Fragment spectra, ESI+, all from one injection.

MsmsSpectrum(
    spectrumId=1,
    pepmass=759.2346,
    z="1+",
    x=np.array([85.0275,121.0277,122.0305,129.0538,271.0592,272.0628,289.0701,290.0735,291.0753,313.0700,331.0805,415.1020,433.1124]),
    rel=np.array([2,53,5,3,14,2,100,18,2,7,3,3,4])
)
Ion C33H43O20+, likely [M+H]+ of C33H42O20; structure open. Class: Flavonoids. Elutes at 2.4 min.

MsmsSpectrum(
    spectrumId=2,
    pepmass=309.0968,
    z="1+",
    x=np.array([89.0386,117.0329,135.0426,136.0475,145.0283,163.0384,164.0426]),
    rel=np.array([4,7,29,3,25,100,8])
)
Peaks explained: 163.0384 C9H7O3+, 145.0283 C9H5O2+, 135.0426 C8H7O2+. The ion is C15H17O7+. Class: Cinnamic acids and derivatives. Elutes at 2.6 min.

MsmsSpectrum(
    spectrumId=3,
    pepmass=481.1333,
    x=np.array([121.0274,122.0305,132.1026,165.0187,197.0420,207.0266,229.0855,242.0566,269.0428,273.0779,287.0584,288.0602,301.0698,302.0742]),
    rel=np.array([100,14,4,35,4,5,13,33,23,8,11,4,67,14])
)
Unassigned. Elutes at 2.6 min.

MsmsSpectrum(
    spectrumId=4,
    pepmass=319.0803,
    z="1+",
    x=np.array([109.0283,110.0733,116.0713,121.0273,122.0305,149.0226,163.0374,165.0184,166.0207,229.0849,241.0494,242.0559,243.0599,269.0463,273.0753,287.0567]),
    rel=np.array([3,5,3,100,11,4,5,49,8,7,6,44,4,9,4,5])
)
Ion C16H15O7+, likely [M+H]+ of C16H14O7; structure open. Elutes at 2.6 min.

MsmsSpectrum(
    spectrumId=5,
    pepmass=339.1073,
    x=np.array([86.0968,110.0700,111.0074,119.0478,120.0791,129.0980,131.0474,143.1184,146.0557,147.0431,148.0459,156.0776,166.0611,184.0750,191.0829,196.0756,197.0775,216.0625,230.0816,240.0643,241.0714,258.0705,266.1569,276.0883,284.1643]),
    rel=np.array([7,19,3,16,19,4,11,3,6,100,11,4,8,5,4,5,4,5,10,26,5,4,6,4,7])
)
Unknown. Elutes at 2.7 min.

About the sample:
Organism: Solanum tuberosum
Instrument: maXis
Preparation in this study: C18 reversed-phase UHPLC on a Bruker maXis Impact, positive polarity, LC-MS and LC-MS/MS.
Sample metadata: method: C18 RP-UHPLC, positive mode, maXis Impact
Study: Food potato 2018
Repository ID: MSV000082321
